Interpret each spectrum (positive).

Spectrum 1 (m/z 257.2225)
240.196 (100, C14H26NO2+ (loss of NH3)), 194.191 (18, C13H24N+ (loss of CH5NO2)), 95.086 (12, C7H11+), 121.101 (7, C9H13+), 257.224 (6, C14H29N2O2+ (precursor)), 241.200 (6), 177.164 (5, C13H21+ (loss of CH8N2O2)), 81.070 (5, C6H9+), 135.117 (5, C10H15+), 222.186 (5, C14H24NO+ (loss of H2O + NH3)), 212.201 (4, C13H26NO+ (loss of CH3NO))
Annotation: Composition C14H29N2O2+; not identified further. Likely class: Fatty Acyls. Elutes at 174 s.

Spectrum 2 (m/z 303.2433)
148.112 (100, C10H14N+), 114.128 (61, C7H16N+), 58.066 (35, C3H8N+), 105.070 (25, C8H9+), 134.097 (9, C9H12N+), 303.240 (7, C19H31N2O+ (precursor)), 149.116 (5)
Annotation: Best ion formula, uncertain: C19H31N2O+. Elutes at 176 s.

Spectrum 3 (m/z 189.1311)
189.131 (100, C10H21OS+ (precursor)), 83.086 (29, C6H11+), 77.006 (25, C2H5OS+), 69.070 (19, C5H9+), 105.037 (15, C4H9OS+ (loss of C6H12)), 97.101 (13, C7H13+ (loss of C3H8OS)), 55.055 (12, C4H7+), 62.990 (12, CH3OS+), 91.021 (10, C3H7OS+ (loss of C7H14)), 57.070 (10, C4H9+), 71.086 (9, C5H11+), 95.086 (4, C7H11+ (loss of C3H10OS)), 73.011 (4, C3H5S+), 119.053 (4, C5H11OS+ (loss of C5H10)), 81.070 (3, C6H9+), 87.026 (3, C4H7S+), 111.117 (2, C8H15+ (loss of C2H6OS)), 101.042 (2, C5H9S+ (loss of C5H12O)), 115.058 (2, C6H11S+ (loss of C4H10O)), 93.037 (2, C3H9OS+ (loss of C7H12)), 133.068 (2, C6H13OS+ (loss of C4H8)), 58.995 (2, C2H3S+), 85.101 (2, C6H13+), 73.029 (2)
Annotation: Composition C10H21OS+; not identified further. Elutes at 178 s.

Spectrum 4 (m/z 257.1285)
257.129 (100, C15H17N2O2+ (precursor)), 229.134 (59, C14H17N2O+ (loss of CO)), 242.105 (50, C14H14N2O2+•), 228.089 (36, C13H12N2O2+•), 229.098 (32, C13H13N2O2+ (loss of C2H4)), 212.107 (19, C14H14NO+ (loss of CH3NO)), 200.094 (11, C12H12N2O+•), 201.139 (8, C13H17N2+ (loss of C2O2)), 241.097 (8, C14H13N2O2+ (loss of CH4)), 184.112 (7, C13H14N+ (loss of C2H3NO2)), 240.102 (7, C15H14NO2+ (loss of NH3)), 197.084 (7, C13H11NO+•), 239.118 (6, C15H15N2O+ (loss of H2O)), 213.066 (6, C12H9N2O2+ (loss of C3H8)), 214.107 (5), 227.082 (5, C13H11N2O2+ (loss of C2H6)), 230.137 (4), 187.087 (4, C11H11N2O+ (loss of C4H6O)), 201.103 (4, C12H13N2O+ (loss of C3H4O)), 243.108 (3), 211.087 (3, C13H11N2O+ (loss of C2H6O)), 184.076 (3, C12H10NO+ (loss of C3H7NO)), 213.101 (3)
Annotation: Composition C15H17N2O2+; not identified further. Elutes at 180 s.

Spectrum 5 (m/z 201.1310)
201.131 (100, C11H21OS+ (precursor)), 95.086 (24, C7H11+), 77.006 (11, C2H5OS+), 81.070 (9, C6H9+), 109.101 (9, C8H13+ (loss of C3H8OS)), 69.070 (8, C5H9+), 151.148 (6, C11H19+ (loss of H2OS)), 83.086 (6, C6H11+), 91.021 (4, C3H7OS+), 57.071 (3, C4H9+), 67.055 (3, C5H7+), 125.133 (3, C9H17+ (loss of C2H4OS)), 128.951 (2), 55.055 (2, C4H7+), 62.990 (2, CH3OS+), 97.102 (1, C7H13+), 131.975 (1), 62.061 (1)
Annotation: Composition C11H21OS+; not identified further. Elutes at 185 s.

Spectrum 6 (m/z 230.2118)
177.164 (100, C13H21+ (loss of 2 H2O + NH3)), 95.086 (52, C7H11+), 83.086 (52, C6H11+), 97.101 (52, C7H13+), 69.070 (50, C5H9+), 121.101 (50, C9H13+), 195.174 (43, C13H23O+ (loss of H2O + NH3)), 81.070 (36, C6H9+), 189.131 (33), 135.117 (27, C10H15+ (loss of C3H13NO2)), 212.202 (26, C13H26NO+ (loss of H2O)), 57.070 (26, C4H9+), 93.070 (25, C7H9+), 97.065 (23, C6H9O+), 55.055 (22, C4H7+), 109.101 (21, C8H13+), 111.081 (19, C7H11O+), 107.086 (18, C8H11+), 71.086 (16, C5H11+), 111.117 (16, C8H15+), 125.096 (15, C8H13O+), 139.112 (15), 230.212 (14, C13H28NO2+ (precursor)), 123.117 (14, C9H15+), 67.055 (13, C5H7+), 85.065 (12, C5H9O+), 148.087 (7), 129.091 (7, C7H13O2+)
Annotation: Composition C13H28NO2+; not identified further. Likely class: Fatty Acyls. Elutes at 186 s.

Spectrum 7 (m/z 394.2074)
69.034 (100, C4H5O+), 87.044 (29, C4H7O2+), 155.071 (27, C8H11O3+), 101.060 (23, C5H9O2+), 173.082 (20, C8H13O4+), 119.071 (19, C5H11O3+), 81.070 (9, C6H9+), 123.117 (8, C9H15+), 70.066 (8), 97.065 (8, C6H9O+), 107.086 (7, C8H11+), 205.108 (7, C9H17O5+), 95.086 (6, C7H11+), 109.101 (6, C8H13+), 93.070 (6, C7H9+), 83.050 (6, C5H7O+), 133.102 (6, C10H13+), 95.049 (5, C6H7O+), 188.040 (5, C3H10NO8+), 278.278 (5), 163.902 (4), 166.154 (4), 80.921 (4)
Annotation: C17H32NO9+; most likely C17H28O9 as [M+NH4]+. No structure assigned. Likely class: Carboxylic acids and derivatives. Elutes at 186 s.
Candidates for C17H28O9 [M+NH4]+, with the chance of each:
- COC(=O)CC(C)OC(=O)CC(C)OC(=O)CC(C)OC(=O)CC(C)O (in silico) 18%
- other 82%

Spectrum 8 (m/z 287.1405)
175.016 (100, C6H8O4P+), 231.078 (27, C10H16O4P+ (loss of C4H8)), 57.070 (20, C4H9+), 140.107 (7)
Annotation: C14H24O4P+; most likely C14H23O4P as [M+H]+. No structure assigned. Elutes at 188 s.
Candidates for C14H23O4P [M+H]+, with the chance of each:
- (2,4-ditert-butylphenyl) dihydrogen phosphate, CC(C)(C)c1ccc(OP(=O)(O)O)c(C(C)(C)C)c1 30%
- (3,5-ditert-butylphenyl) dihydrogen phosphate, CC(C)(C)c1cc(OP(=O)(O)O)cc(C(C)(C)C)c1 20%
- other 50%

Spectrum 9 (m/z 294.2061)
294.206 (100, C17H28NO3+ (precursor)), 252.196 (32, C15H26NO2+ (loss of C2H2O)), 182.154 (18, C11H20NO+), 113.060 (15, C6H9O2+), 208.169 (9, C13H22NO+ (loss of C4H6O2)), 140.144 (8, C9H18N+), 202.108 (7), 105.070 (7, C8H9+), 102.091 (6, C5H12NO+), 153.091 (5, C9H13O2+), 193.139 (4), 123.117 (4, C9H15+), 210.186 (4, C13H24NO+ (loss of C4H4O2)), 81.070 (3, C6H9+), 99.044 (2, C5H7O2+), 145.050 (2), 253.200 (1), 109.101 (1, C8H13+), 95.086 (1, C7H11+)
Annotation: Composition C17H28NO3+; not identified further. Elutes at 189 s.

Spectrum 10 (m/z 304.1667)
231.078 (100, C10H16O4P+ (loss of C4H11N)), 175.016 (93, C6H8O4P+), 57.070 (27, C4H9+), 121.101 (13, C9H13+), 95.086 (12, C7H11+), 81.070 (7, C6H9+), 127.076 (7), 91.054 (7, C7H7+), 85.065 (7, C5H9O+), 287.140 (6, C14H24O4P+ (loss of NH3)), 212.238 (5), 113.060 (5), 107.086 (5, C8H11+), 106.086 (5), 97.064 (4, C6H9O+), 227.143 (4)
Annotation: C14H27NO4P+; most likely C14H23O4P as [M+NH4]+. No structure assigned. Elutes at 190 s.
Candidates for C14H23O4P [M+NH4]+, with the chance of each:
- dibutyl phenyl phosphate, CCCCOP(=O)(OCCCC)Oc1ccccc1 10%
- (2,4-ditert-butylphenyl) dihydrogen phosphate, CC(C)(C)c1ccc(OP(=O)(O)O)c(C(C)(C)C)c1 9%
- (3,5-ditert-butylphenyl) dihydrogen phosphate, CC(C)(C)c1cc(OP(=O)(O)O)cc(C(C)(C)C)c1 5%
- other 76%

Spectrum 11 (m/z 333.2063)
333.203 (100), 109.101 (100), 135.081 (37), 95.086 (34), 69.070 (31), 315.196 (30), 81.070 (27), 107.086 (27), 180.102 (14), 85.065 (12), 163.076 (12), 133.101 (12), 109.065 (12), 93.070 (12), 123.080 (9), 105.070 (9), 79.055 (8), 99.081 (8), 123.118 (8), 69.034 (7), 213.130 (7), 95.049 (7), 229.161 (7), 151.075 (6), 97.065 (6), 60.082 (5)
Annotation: Unassigned. Elutes at 192 s.

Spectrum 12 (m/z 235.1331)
235.134 (100, C14H19O3+ (precursor)), 165.055 (19, C9H9O3+ (loss of C5H10)), 161.096 (18, C11H13O+ (loss of C3H6O2)), 121.101 (17, C9H13+), 119.086 (15, C9H11+), 193.122 (15, C12H17O2+ (loss of C2H2O)), 217.159 (14), 81.070 (13, C6H9+), 179.107 (12, C11H15O2+ (loss of C3H4O)), 133.101 (11, C10H13+), 147.118 (11, C11H15+ (loss of C3H4O3)), 123.117 (9, C9H15+), 69.070 (9, C5H9+), 105.070 (9, C8H9+), 57.070 (9, C4H9+), 175.112 (8, C12H15O+ (loss of C2H4O2)), 93.070 (8, C7H9+), 109.101 (8, C8H13+), 171.117 (7, C13H15+ (loss of CH2O2 + H2O)), 107.086 (5, C8H11+), 95.086 (5, C7H11+), 95.049 (5, C6H7O+), 217.123 (5, C14H17O2+ (loss of H2O)), 161.042 (4), 189.128 (4, C13H17O+ (loss of CH2O2)), 133.065 (4, C9H9O+), 97.065 (4, C6H9O+), 175.148 (4)
Annotation: Composition C14H19O3+; not identified further. Elutes at 193 s.

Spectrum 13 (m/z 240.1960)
240.196 (100, C14H26NO2+ (precursor)), 194.191 (67, C13H24N+ (loss of CH2O2)), 95.086 (51, C7H11+), 121.101 (35, C9H13+), 81.070 (34, C6H9+), 83.086 (26, C6H11+), 97.102 (25, C7H13+), 177.164 (24, C13H21+ (loss of CH5NO2)), 89.060 (23), 135.117 (22, C10H15+), 109.101 (21, C8H13+), 69.070 (21, C5H9+), 107.086 (20, C8H11+), 138.128 (19, C9H16N+), 93.070 (15, C7H9+), 67.055 (15, C5H7+), 111.081 (13, C7H11O+), 163.148 (13, C12H19+ (loss of C2H7NO2)), 57.071 (12, C4H9+), 133.086 (12), 212.201 (11, C13H26NO+ (loss of CO)), 71.086 (6, C5H11+), 124.112 (6, C8H14N+), 55.055 (6, C4H7+), 152.144 (6, C10H18N+ (loss of C4H8O2)), 73.029 (6, C3H5O2+), 195.175 (6, C13H23O+ (loss of CH3NO)), 195.123 (5)
Annotation: Composition C14H26NO2+; not identified further. Elutes at 195 s.
Candidates, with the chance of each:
- 14-amino-14-oxotetradecanoic acid, NC(=O)CCCCCCCCCCCCC(=O)O as [M+H-H2O]+ (in silico) 11%
- azacyclopentadecane-2,15-dione, O=C1CCCCCCCCCCCCC(=O)N1 as [M+H]+ 9%
- 13-cyanotridecanoic acid, N#CCCCCCCCCCCCCC(=O)O as [M+H]+ 5%
- other 75%

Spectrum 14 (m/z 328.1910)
328.191 (100, C20H26NO3+ (precursor)), 105.070 (51, C8H9+), 286.180 (35, C18H24NO2+ (loss of C2H2O)), 216.139 (21, C14H18NO+), 113.060 (18, C6H9O2+), 101.071 (17), 174.128 (10, C12H16N+), 153.091 (8, C9H13O2+), 244.170 (5, C16H22NO+ (loss of C4H4O2)), 194.117 (5, C11H16NO2+), 134.097 (4, C9H12N+), 242.154 (4, C16H20NO+ (loss of C4H6O2)), 148.076 (4, C9H10NO+), 295.143 (4), 59.061 (4), 130.065 (3, C9H8N+), 287.185 (3), 89.060 (3)
Annotation: Composition C20H26NO3+; not identified further. Elutes at 196 s.

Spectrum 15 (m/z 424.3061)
102.091 (100, C5H12NO+), 424.306 (27, C24H42NO5+ (precursor)), 123.117 (22, C9H15+), 81.070 (8, C6H9+), 128.107 (5, C7H14NO+)
Annotation: Composition C24H42NO5+; not identified further. Elutes at 197 s.

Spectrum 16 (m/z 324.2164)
155.107 (100, C9H15O2+), 113.096 (30, C7H13O+), 97.065 (12, C6H9O+), 95.086 (11, C7H11+)
Annotation: C18H30NO4+; most likely C18H26O4 as [M+NH4]+. No structure assigned. Elutes at 200 s.

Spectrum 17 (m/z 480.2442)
69.034 (100, C4H5O+), 155.071 (40, C8H11O3+), 87.044 (18, C4H7O2+), 115.087 (11), 89.060 (9, C4H9O2+), 173.081 (9, C8H13O4+), 101.060 (8, C5H9O2+), 259.118 (8, C12H19O6+)
Annotation: C21H38NO11+; most likely C21H34O11 as [M+NH4]+. No structure assigned. Likely class: Carboxylic acids and derivatives. Elutes at 205 s.
Candidates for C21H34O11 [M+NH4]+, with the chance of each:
- COC(=O)CC(C)OC(=O)CC(C)OC(=O)CC(C)OC(=O)CC(C)OC(=O)CC(C)O (in silico) 20%
- other 80%

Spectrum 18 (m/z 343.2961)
240.232 (100, C15H30NO+), 95.086 (18, C7H11+), 199.028 (17), 81.070 (14, C6H9+), 121.102 (11, C9H13+), 195.139 (10), 83.086 (10, C6H11+), 109.102 (10, C8H13+), 123.117 (10, C9H15+), 67.055 (7, C5H7+), 93.070 (6, C7H9+), 69.071 (6, C5H9+), 241.237 (5), 145.050 (5), 213.045 (5), 240.254 (5), 144.067 (5), 107.086 (5, C8H11+), 99.044 (5, C5H7O2+), 145.102 (5, C11H13+), 173.132 (4, C13H17+), 119.086 (4, C9H11+), 202.108 (4), 126.055 (4, C6H8NO2+)
Annotation: Composition C19H39N2O3+; not identified further. Elutes at 206 s.

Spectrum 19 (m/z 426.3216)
102.091 (100, C5H12NO+), 426.322 (34, C24H44NO5+ (precursor)), 123.117 (22, C9H15+), 81.070 (6, C6H9+), 128.107 (5, C7H14NO+), 84.081 (4, C5H10N+)
Annotation: Best ion formula, uncertain: C24H44NO5+. Elutes at 207 s.

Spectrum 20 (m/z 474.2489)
119.086 (100, C9H11+), 133.065 (20, C9H9O+), 147.066 (19), 69.034 (14, C4H5O+), 129.055 (10, C6H9O3+), 135.081 (8, C9H11O+), 111.044 (6, C6H7O2+), 83.049 (5, C5H7O+), 149.060 (5, C9H9O2+), 429.191 (5, C23H26N4NaO3+ (loss of C2H7N))
Annotation: Best formula C25H33N5O3 as [M+Na]+; not identified further. Elutes at 208 s.

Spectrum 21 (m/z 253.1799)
107.086 (100, C8H11+), 217.159 (97, C15H21O+ (loss of 2 H2O)), 109.101 (82, C8H13+), 83.086 (81, C6H11+), 135.080 (77, C9H11O+), 81.070 (64, C6H9+), 175.148 (63, C13H19+ (loss of C2H6O3)), 193.159 (62, C13H21O+ (loss of C2H4O2)), 235.170 (62, C15H23O2+ (loss of H2O)), 177.127 (60, C12H17O+ (loss of C3H8O2)), 95.085 (59, C7H11+), 137.096 (58, C9H13O+), 121.101 (53, C9H13+), 159.117 (52, C12H15+ (loss of C3H10O3)), 133.101 (50, C10H13+), 123.117 (47, C9H15+), 69.070 (43, C5H9+), 87.044 (41, C4H7O2+), 135.117 (40, C10H15+), 125.096 (39, C8H13O+), 177.164 (26, C13H21+ (loss of C2H4O3)), 93.070 (24, C7H9+), 147.117 (24, C11H15+), 57.070 (24, C4H9+), 161.133 (24, C12H17+ (loss of C3H8O3)), 119.086 (23, C9H11+), 109.065 (23, C7H9O+), 149.133 (23, C11H17+)
Annotation: Composition C15H25O3+; not identified further. Elutes at 212 s.

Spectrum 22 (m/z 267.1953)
137.060 (100, C8H9O2+), 95.086 (28, C7H11+), 249.148 (28), 81.070 (26, C6H9+), 107.086 (17, C8H11+), 109.102 (14, C8H13+), 267.196 (14, C16H27O3+ (precursor)), 67.055 (13, C5H7+), 69.070 (13, C5H9+), 123.117 (11, C9H15+), 249.186 (11, C16H25O2+ (loss of H2O)), 238.863 (11), 71.086 (7, C5H11+), 203.144 (7, C14H19O+ (loss of C2H8O2)), 93.070 (7, C7H9+), 73.029 (7, C3H5O2+), 119.086 (6, C9H11+), 147.117 (6, C11H15+), 105.070 (6, C8H9+), 80.948 (6), 83.086 (6, C6H11+), 111.044 (6, C6H7O2+), 125.060 (6, C7H9O2+), 87.044 (5, C4H7O2+), 133.101 (5, C10H13+), 121.101 (5, C9H13+), 97.101 (5, C7H13+), 175.148 (5, C13H19+ (loss of C3H8O3))
Annotation: Composition C16H27O3+; not identified further. Elutes at 213 s.

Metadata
Source given for the study: environmental samples
Mass spectrometer: Q Exactive
Preparation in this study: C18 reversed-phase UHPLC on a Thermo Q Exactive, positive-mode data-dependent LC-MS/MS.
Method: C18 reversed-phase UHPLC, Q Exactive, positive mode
Project: EMP 500 Metabolomics
